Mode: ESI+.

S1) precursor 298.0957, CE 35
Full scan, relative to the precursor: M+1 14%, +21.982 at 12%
Medium: 70.9574 / 121.8381 / 141.0227 [C4H5N4S+]
Very strong: 136.0617 [C5H6N5+]
Call: Ion formula C11H16N5O3S+; adduct and structure open. Confidence 0.92. Retention time: 527 s.
Candidates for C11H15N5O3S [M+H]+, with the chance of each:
  32% 5'-methylthioadenosine, CSCC1OC(n2cnc3c(N)ncnc32)C(O)C1O
  6% CSC1C(O)C(CO)OC1n1cnc2c(N)ncnc21
  62% none of these

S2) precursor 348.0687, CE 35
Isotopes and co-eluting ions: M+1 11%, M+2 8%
Weak: 327.9238
Medium: 97.0287 [C5H5O2+]
Very strong: 136.0614
Call: adenosine 5'-monophosphate, Nc1ncnc2c1ncn2C1OC(COP(=O)(O)O)C(O)C1O or a close isomer (C10H14N5O7P, [M+H]+). Class: Purine nucleotides. Confidence 0.94. Retention time: 503 s.
Candidates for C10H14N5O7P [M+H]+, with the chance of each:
  44% adenosine 5'-monophosphate, Nc1ncnc2c1ncn2C1OC(COP(=O)(O)O)C(O)C1O
  13% 2'-Adenylic acid, Nc1ncnc2c1ncn2C1OC(CO)C(O)C1OP(=O)(O)O
  11% 3'-AMP, Nc1ncnc2c1ncn2C1OC(CO)C(OP(=O)(O)O)C1O
  32% none of these

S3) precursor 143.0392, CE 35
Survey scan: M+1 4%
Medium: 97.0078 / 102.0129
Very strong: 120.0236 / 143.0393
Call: Unassigned. Retention time: 1213 s.

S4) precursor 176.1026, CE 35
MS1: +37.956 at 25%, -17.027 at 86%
Very strong: 70.0655 [C4H8N+] / 113.0708 [C5H9N2O+ (CH5NO2 lost)] / 129.1009 / 132.9942 / 159.0772 [C6H11N2O3+ (NH3 lost)] / 176.1037 [precursor]
Call: Ion C6H14N3O3+, likely [M+H]+ of C6H13N3O3; structure open. Class: Carboxylic acids and derivatives. Confidence 0.92. Retention time: 487 s.
Candidates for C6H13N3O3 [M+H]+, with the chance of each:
  38% Citrulline, NC(=O)NCCCC(N)C(=O)O
  62% none of these

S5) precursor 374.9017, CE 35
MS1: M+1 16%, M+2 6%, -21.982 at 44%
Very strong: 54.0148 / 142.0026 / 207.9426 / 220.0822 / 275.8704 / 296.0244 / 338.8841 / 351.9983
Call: No annotation. Retention time: 965 s.

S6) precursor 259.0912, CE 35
Medium: 81.0452 [C4H5N2+]
Very strong: 127.0500 [C5H7N2O2+]
Call: Ion C10H15N2O6+, likely [M+H]+ of C10H14N2O6; structure open. Confidence 0.97. Retention time: 357 s.
Candidates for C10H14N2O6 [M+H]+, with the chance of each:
  45% Imidazoleacetic acid riboside, O=C(O)Cc1cn(C2OC(CO)C(O)C2O)cn1
  55% none of these

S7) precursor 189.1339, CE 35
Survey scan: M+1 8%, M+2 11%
Medium: 54.9339 / 60.0813 [C3H10N+] / 128.9847
Strong: 70.0656 [C4H8N+] / 74.0718 / 116.0709 [C5H10NO2+ (C2H7N3 lost)] / 144.1133 [C6H14N3O+ (CH3NO lost)]
Very strong: 84.0811 [C5H10N+] / 130.0861 [C6H12NO2+ (CH5N3 lost)] / 189.1347 [precursor]
Call: Ion formula C7H17N4O2+; adduct and structure open. Class: Carboxylic acids and derivatives. Confidence 1.00. Retention time: 755 s.

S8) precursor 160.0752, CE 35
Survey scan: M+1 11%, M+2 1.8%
Weak: 60.0813 / 91.1094 / 105.0696 [C8H9+ (C2HNO lost)] / 115.0541 [C9H7+ (CH3NO lost)] / 133.0640 [C9H9O+ (HCN lost)] / 142.0861
Medium: 101.0596 / 132.0806 [C9H10N+ (CO lost)]
Very strong: 160.0753 [precursor]
Call: Ion formula C10H10NO+; adduct and structure open. Confidence 1.00. Retention time: 932 s.

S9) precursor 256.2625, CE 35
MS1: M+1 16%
Medium: 57.0706 [C4H9+] / 88.0759 [C4H10NO+] / 102.0913 [C5H12NO+]
Very strong: 256.2627 [precursor]
Call: Ion C16H34NO+, likely [M+H]+ of C16H33NO; structure open. Confidence 0.98. Retention time: 1393 s.
Candidates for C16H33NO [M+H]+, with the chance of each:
  44% Palmitamide, CCCCCCCCCCCCCCCC(N)=O
  4% 4-Dodecylmorpholine, CCCCCCCCCCCCN1CCOCC1
  52% none of these

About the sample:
Sample origin: Mus musculus
Mass spectrometer: Thermo Q Exactive Orbitrap
Preparation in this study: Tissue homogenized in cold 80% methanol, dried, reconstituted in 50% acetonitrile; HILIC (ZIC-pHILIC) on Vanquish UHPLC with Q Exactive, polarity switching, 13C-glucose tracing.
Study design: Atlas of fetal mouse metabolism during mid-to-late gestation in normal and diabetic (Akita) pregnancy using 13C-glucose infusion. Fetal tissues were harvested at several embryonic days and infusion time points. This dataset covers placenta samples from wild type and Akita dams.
Genotype: wild type
Material: placenta
Method: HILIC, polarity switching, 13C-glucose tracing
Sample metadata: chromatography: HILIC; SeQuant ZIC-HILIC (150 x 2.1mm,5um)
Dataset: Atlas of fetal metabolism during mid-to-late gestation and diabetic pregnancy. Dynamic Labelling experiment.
